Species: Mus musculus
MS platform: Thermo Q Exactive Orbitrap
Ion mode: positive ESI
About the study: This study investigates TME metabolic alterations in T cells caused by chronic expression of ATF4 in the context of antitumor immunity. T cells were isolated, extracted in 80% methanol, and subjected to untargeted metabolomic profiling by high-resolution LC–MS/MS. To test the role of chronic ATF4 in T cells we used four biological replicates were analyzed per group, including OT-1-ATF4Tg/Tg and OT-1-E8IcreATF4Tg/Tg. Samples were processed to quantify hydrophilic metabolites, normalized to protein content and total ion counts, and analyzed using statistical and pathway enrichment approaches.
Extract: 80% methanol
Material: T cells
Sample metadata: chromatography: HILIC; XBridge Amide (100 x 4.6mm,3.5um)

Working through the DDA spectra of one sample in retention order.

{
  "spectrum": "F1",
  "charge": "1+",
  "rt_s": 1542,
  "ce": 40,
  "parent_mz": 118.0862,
  "ions": [[55.0547, 0.11, "C4H7+ (CH5NO2 lost)"], [72.0809, 1.00, "C4H10N+ (CH2O2 lost)"], [100.1122, 0.06], [118.0863, 0.21, "C5H12NO2+ precursor"]]
}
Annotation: The ion is C5H12NO2+.

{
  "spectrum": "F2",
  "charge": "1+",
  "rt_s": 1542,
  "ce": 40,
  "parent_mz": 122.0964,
  "ions": [[56.0498, 0.50, "C3H6N+ (C5H6 lost)"], [57.0337, 0.20], [69.0335, 0.04], [81.0447, 0.09], [94.9461, 0.04], [104.0706, 0.92], [105.0369, 0.15], [105.0700, 1.00, "C8H9+ (NH3 lost)"], [119.0093, 0.05], [122.0957, 0.25, "C8H12N+ precursor"]]
}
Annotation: The ion is C8H12N+.
Chance of each structure for C8H11N [M+H]+: Phenethylamine, NCCc1ccccc1, p=0.26 | not listed, p=0.74

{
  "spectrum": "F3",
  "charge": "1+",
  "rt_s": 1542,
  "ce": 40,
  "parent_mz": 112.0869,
  "ions": [[59.0315, 0.02], [68.0496, 0.05, "C4H6N+ (CH4N2 lost)"], [70.0653, 0.25, "C4H8N+ (CH2N2 lost)"], [78.0339, 0.04], [95.0605, 0.48, "C5H7N2+ (NH3 lost)"], [96.0445, 0.10], [107.9698, 0.03], [112.0870, 1.00, "C5H10N3+ precursor"]]
}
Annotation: The ion is C5H10N3+.

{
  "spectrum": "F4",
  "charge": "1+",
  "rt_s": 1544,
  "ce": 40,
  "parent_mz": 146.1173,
  "ions": [[56.0498, 0.32, "C3H6N+ (C4H10O2 lost)"], [57.0338, 1.00, "C3H5O+ (C4H11NO lost)"], [72.0444, 0.20, "C3H6NO+ (C4H10O lost)"], [72.0808, 0.33, "C4H10N+ (C3H6O2 lost)"], [84.0809, 0.24, "C5H10N+ (C2H6O2 lost)"], [86.0599, 0.16, "C4H8NO+ (C3H8O lost)"], [87.0441, 0.18, "C4H7O2+ (C3H9N lost)"], [98.0600, 0.22, "C5H8NO+ (C2H8O lost)"], [105.0701, 0.20], [128.0706, 0.19]]
}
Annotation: The ion is C7H16NO2+.

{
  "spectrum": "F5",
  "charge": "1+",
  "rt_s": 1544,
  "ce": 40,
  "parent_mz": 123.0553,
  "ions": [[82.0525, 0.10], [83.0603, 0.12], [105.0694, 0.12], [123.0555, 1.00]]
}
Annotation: The ion is C6H7N2O+.

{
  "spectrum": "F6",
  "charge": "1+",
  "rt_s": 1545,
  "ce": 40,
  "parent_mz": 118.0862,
  "ions": [[52.0185, 1.00, "C3H2N+ (C2H10O2 lost)"], [56.0497, 0.33, "C3H6N+ (C2H6O2 lost)"], [60.0479, 0.23], [74.0600, 0.28, "C3H8NO+ (C2H4O lost)"], [79.0292, 0.89], [103.0543, 0.22]]
}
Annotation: The ion is C5H12NO2+.

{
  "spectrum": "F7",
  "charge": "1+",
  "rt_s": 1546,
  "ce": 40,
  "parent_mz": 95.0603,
  "ions": [[54.0342, 1.00, "C3H4N+ (C2H3N lost)"], [95.0603, 0.11, "C5H7N2+ precursor"]]
}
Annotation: The ion is C5H7N2+.

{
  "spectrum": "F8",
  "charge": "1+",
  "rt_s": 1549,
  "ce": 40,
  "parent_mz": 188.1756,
  "ions": [[58.0653, 0.19, "C3H8N+"], [71.0853, 0.13], [72.0809, 1.00, "C4H10N+"], [76.0757, 0.13], [84.0808, 0.28, "C5H10N+"], [86.0964, 0.35, "C5H12N+"], [100.0757, 0.82, "C5H10NO+ (C4H12N2 lost)"], [142.1224, 0.16, "C8H16NO+ (CH6N2 lost)"], [146.0813, 0.17], [171.1494, 0.12, "C9H19N2O+ (NH3 lost)"]]
}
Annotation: [M+H]+ of C9H21N3O. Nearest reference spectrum N1-Acetylspermidine, CC(=O)NCCCNCCCCN; the fit is partial, so an isomer is as likely.

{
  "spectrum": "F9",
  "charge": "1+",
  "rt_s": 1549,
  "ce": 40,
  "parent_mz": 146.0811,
  "ions": [[56.0500, 0.11, "C3H6N+ (C3H6O3 lost)"], [57.0338, 0.43, "C3H5O+ (C3H7NO2 lost)"], [72.0444, 0.10, "C3H6NO+ (C3H6O2 lost)"], [72.0808, 0.24, "C4H10N+ (C2H2O3 lost)"], [84.0808, 0.14, "C5H10N+ (CH2O3 lost)"], [86.0599, 0.08, "C4H8NO+ (C2H4O2 lost)"], [87.0441, 0.13, "C4H7O2+ (C2H5NO lost)"], [98.0601, 0.12, "C5H8NO+ (CH4O2 lost)"], [128.0706, 0.09, "C6H10NO2+ (H2O lost)"], [146.0812, 1.00, "C6H12NO3+ precursor"]]
}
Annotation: The ion is C6H12NO3+.

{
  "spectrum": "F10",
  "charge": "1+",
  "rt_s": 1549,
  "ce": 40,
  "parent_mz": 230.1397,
  "ions": [[82.0651, 0.07, "C5H8N+"], [100.0755, 0.02], [107.0604, 0.05, "C6H7N2+"], [124.0870, 0.23, "C6H10N3+"], [148.0870, 0.06, "C8H10N3+ (C4H6N2 lost)"], [149.0821, 0.06, "C7H9N4+ (C5H7N lost)"], [189.1136, 0.04, "C10H13N4+ (C2H3N lost)"], [230.1400, 1.00, "C12H16N5+ precursor"]]
}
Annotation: The ion is C12H16N5+. Likely class: Diazines.

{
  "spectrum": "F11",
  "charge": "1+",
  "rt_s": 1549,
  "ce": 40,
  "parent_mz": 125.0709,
  "ions": [[82.0653, 0.02, "C5H8N+ (HNCO lost)"], [83.0604, 0.06, "C4H7N2+ (C2H2O lost)"], [84.0444, 0.29, "C4H6NO+ (C2H3N lost)"], [84.0809, 0.05], [107.0603, 0.25, "C6H7N2+ (H2O lost)"], [125.0710, 1.00, "C6H9N2O+ precursor"]]
}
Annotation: The ion is C6H9N2O+.

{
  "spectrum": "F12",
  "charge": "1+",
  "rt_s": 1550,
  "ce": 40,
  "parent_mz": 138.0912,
  "ions": [[93.0696, 0.11, "C7H9+ (CH3NO lost)"], [95.0605, 0.13], [97.9919, 0.10], [117.9746, 0.08], [121.0400, 0.17], [121.0647, 1.00, "C8H9O+ (NH3 lost)"], [121.0757, 0.36], [138.0914, 0.54, "C8H12NO+ precursor"]]
}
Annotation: The ion is C8H12NO+.

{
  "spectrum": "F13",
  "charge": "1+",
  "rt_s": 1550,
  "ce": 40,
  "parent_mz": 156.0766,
  "ions": [[58.0655, 0.14, "C3H8N+ (C3H2N2O2 lost)"], [70.0652, 0.26, "C4H8N+ (C2H2N2O2 lost)"], [72.0809, 0.29, "C4H10N+ (C2N2O2 lost)"], [73.0762, 0.11, "C3H9N2+ (C3HNO2 lost)"], [81.0444, 0.16, "C4H5N2+ (C2H5NO2 lost)"], [85.0760, 0.30, "C4H9N2+ (C2HNO2 lost)"], [110.0712, 0.13, "C5H8N3+ (CH2O2 lost)"], [136.1267, 0.08], [138.0661, 1.00, "C6H8N3O+ (H2O lost)"], [156.0769, 0.48, "C6H10N3O2+ precursor"]]
}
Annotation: C6H10N3O2+; most likely C6H9N3O2 as [M+H]+. No structure assigned. Likely class: Diazines.
Chance of each structure for C6H9N3O2 [M+H]+: Bacimethrin, COc1ncc(CO)c(N)n1, p=0.06 | 5-(hydroxymethyl)-6-(methylamino)-1H-pyrimidin-2-one, CNc1[nH]c(=O)ncc1CO, p=0.04 | 4-amino-5-(hydroxymethyl)-1-methylpyrimidin-2-one, Cn1cc(CO)c(N)nc1=O, p=0.03 | not listed, p=0.87

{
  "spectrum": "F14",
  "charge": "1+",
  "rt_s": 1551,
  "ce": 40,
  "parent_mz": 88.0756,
  "ions": [[69.8778, 0.02], [70.0653, 0.36, "C4H8N+ (H2O lost)"], [71.0856, 0.09], [72.0808, 0.05], [88.0757, 1.00, "C4H10NO+ precursor"]]
}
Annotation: C4H10NO+; most likely C4H9NO as [M+H]+. No structure assigned.

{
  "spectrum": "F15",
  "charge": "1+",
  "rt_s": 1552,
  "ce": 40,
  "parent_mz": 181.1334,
  "ions": [[85.0761, 0.06, "C4H9N2+ (C6H8O lost)"], [97.0765, 0.07, "C5H9N2+ (C5H8O lost)"], [153.1387, 1.00, "C9H17N2+ (CO lost)"], [181.1334, 0.35, "C10H17N2O+ precursor"]]
}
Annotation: The ion is C10H17N2O+.
Chance of each structure for C10H18N2O2 [M+H-H2O]+: 2-(3-cyanopropylamino)-4-methylpentanoic acid, CC(C)CC(NCCCC#N)C(=O)O, p=0.28 | not listed, p=0.72

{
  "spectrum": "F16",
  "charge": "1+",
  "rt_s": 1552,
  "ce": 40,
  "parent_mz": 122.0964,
  "ions": [[56.0498, 0.52, "C3H6N+ (C5H6 lost)"], [57.0338, 0.14], [81.0448, 0.11], [91.9232, 0.05], [104.0707, 0.95], [105.0368, 0.27], [105.0699, 1.00, "C8H9+ (NH3 lost)"], [122.0957, 0.33, "C8H12N+ precursor"]]
}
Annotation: The ion is C8H12N+.
Chance of each structure for C8H11N [M+H]+: Phenethylamine, NCCc1ccccc1, p=0.25 | not listed, p=0.75

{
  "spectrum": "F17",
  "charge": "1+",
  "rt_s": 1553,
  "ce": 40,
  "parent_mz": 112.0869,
  "ions": [[68.0495, 0.04, "C4H6N+ (CH4N2 lost)"], [70.0653, 0.23, "C4H8N+ (CH2N2 lost)"], [72.0808, 0.05, "C4H10N+ (CN2 lost)"], [78.0338, 0.04], [83.0605, 0.03, "C4H7N2+ (CH3N lost)"], [95.0604, 0.50, "C5H7N2+ (NH3 lost)"], [96.0443, 0.08], [112.0870, 1.00, "C5H10N3+ precursor"]]
}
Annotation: The ion is C5H10N3+. Likely class: Organonitrogen compounds.

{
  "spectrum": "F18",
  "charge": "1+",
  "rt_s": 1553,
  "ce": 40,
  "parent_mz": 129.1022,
  "ions": [[70.0651, 0.10, "C4H8N+ (C2H5NO lost)"], [71.0855, 0.05, "C5H11+ (CH2N2O lost)"], [84.0808, 1.00, "C5H10N+ (CH3NO lost)"], [88.0757, 0.46, "C4H10NO+ (C2H3N lost)"], [88.1120, 0.12], [129.1023, 0.34, "C6H13N2O+ precursor"]]
}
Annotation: The ion is C6H13N2O+.

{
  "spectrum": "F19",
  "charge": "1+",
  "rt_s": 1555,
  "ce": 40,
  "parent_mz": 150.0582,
  "ions": [[56.0498, 1.00, "C3H6N+ (C2H6O2S lost)"], [61.0108, 0.49, "C2H5S+ (C3H7NO2 lost)"], [63.9523, 0.15], [87.0265, 0.22, "C4H7S+ (CH5NO2 lost)"], [88.0756, 0.25], [94.0654, 0.17], [102.0549, 0.25, "C4H8NO2+ (CH4S lost)"], [104.0529, 0.95, "C4H10NS+ (CH2O2 lost)"], [133.0320, 0.59, "C5H9O2S+ (NH3 lost)"]]
}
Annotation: [M+H]+ of Methionine (C5H11NO2S); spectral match. C(CC(N)C(=O)O)SC

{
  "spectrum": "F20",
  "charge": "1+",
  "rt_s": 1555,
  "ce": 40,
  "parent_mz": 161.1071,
  "ions": [[72.0810, 0.37, "C4H10N+ (C6H3N lost)"], [77.8775, 0.28], [120.0805, 0.33, "C8H10N+ (C2H3N lost)"], [144.0808, 1.00, "C10H10N+ (NH3 lost)"], [161.1072, 0.82, "C10H13N2+ precursor"]]
}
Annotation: The ion is C10H13N2+.

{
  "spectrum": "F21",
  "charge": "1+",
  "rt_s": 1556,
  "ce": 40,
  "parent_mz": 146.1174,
  "ions": [[56.0498, 0.25, "C3H6N+ (C4H10O2 lost)"], [57.0338, 1.00, "C3H5O+ (C4H11NO lost)"], [72.0445, 0.27, "C3H6NO+ (C4H10O lost)"], [72.0808, 0.54, "C4H10N+ (C3H6O2 lost)"], [84.0808, 0.20, "C5H10N+ (C2H6O2 lost)"], [86.0600, 0.22, "C4H8NO+ (C3H8O lost)"], [87.0440, 0.37, "C4H7O2+ (C3H9N lost)"], [98.0601, 0.20, "C5H8NO+ (C2H8O lost)"], [105.0699, 0.15], [128.0708, 0.22]]
}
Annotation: The ion is C7H16NO2+.

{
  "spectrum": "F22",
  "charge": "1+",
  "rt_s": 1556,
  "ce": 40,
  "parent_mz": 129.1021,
  "ions": [[60.0559, 0.10], [69.0699, 0.05, "C5H9+ (CH4N2O lost)"], [72.0809, 0.34, "C4H10N+ (C2H3NO lost)"], [86.0600, 0.05, "C4H8NO+ (C2H5N lost)"], [86.0964, 1.00, "C5H12N+ (HNCO lost)"], [90.0549, 0.04], [114.0913, 0.15], [114.1026, 0.08]]
}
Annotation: The ion is C6H13N2O+.

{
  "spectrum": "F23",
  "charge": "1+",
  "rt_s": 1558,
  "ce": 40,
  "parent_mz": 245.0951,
  "ions": [[91.9236, 0.04], [125.0709, 0.11, "C6H9N2O+"], [181.0971, 1.00, "C9H13N2O2+ (CH4OS lost)"]]
}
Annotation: C10H17N2O3S+; most likely C10H16N2O3S as [M+H]+. No structure assigned.
Chance of each structure for C10H16N2O3S [M+H]+: Cyclo(L-Pro-OMet), C[S+]([O-])CCC1NC(=O)C2CCCN2C1=O, p=0.41 | not listed, p=0.59

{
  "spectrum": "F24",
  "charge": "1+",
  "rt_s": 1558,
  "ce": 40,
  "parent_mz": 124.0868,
  "ions": [[51.9198, 0.01], [56.9024, 0.01], [62.0918, 0.01], [62.9160, 0.01], [83.0603, 0.05, "C4H7N2+ (C2H3N lost)"], [107.0605, 0.02, "C6H7N2+ (NH3 lost)"], [124.0870, 1.00, "C6H10N3+ precursor"]]
}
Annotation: The ion is C6H10N3+. May be an in-source fragment.

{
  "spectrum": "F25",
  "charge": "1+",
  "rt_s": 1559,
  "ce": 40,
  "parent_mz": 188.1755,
  "ions": [[57.0703, 0.08], [58.0653, 0.17, "C3H8N+"], [72.0808, 1.00, "C4H10N+"], [84.0808, 0.26, "C5H10N+"], [86.0963, 0.38, "C5H12N+"], [100.0757, 0.92, "C5H10NO+ (C4H12N2 lost)"], [114.0912, 0.11, "C6H12NO+ (C3H10N2 lost)"], [129.0919, 0.08], [142.1233, 0.10], [171.1495, 0.19, "C9H19N2O+ (NH3 lost)"]]
}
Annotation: Tentative: N1-Acetylspermidine (C9H21N3O, [M+H]+), C(C)(=O)NCCCNCCCCN, or a close isomer.

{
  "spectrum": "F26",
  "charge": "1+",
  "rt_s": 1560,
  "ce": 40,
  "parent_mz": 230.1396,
  "ions": [[82.0651, 0.09, "C5H8N+"], [100.0757, 0.02], [107.0604, 0.04, "C6H7N2+"], [124.0869, 0.23, "C6H10N3+"], [148.0872, 0.05, "C8H10N3+ (C4H6N2 lost)"], [149.0823, 0.06, "C7H9N4+ (C5H7N lost)"], [172.0866, 0.01, "C10H10N3+ (C2H6N2 lost)"], [189.1137, 0.04, "C10H13N4+ (C2H3N lost)"], [230.1401, 1.00, "C12H16N5+ precursor"]]
}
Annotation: The ion is C12H16N5+.

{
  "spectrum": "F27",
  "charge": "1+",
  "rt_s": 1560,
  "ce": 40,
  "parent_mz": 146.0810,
  "ions": [[56.0498, 0.16, "C3H6N+ (C3H6O3 lost)"], [57.0338, 0.42, "C3H5O+ (C3H7NO2 lost)"], [72.0444, 0.09, "C3H6NO+ (C3H6O2 lost)"], [72.0808, 0.17, "C4H10N+ (C2H2O3 lost)"], [84.0809, 0.12, "C5H10N+ (CH2O3 lost)"], [86.0601, 0.07, "C4H8NO+ (C2H4O2 lost)"], [87.0439, 0.07, "C4H7O2+ (C2H5NO lost)"], [98.0601, 0.08, "C5H8NO+ (CH4O2 lost)"], [128.0707, 0.07, "C6H10NO2+ (H2O lost)"], [146.0811, 1.00, "C6H12NO3+ precursor"]]
}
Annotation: C6H12NO3+; most likely C6H11NO3 as [M+H]+. No structure assigned.
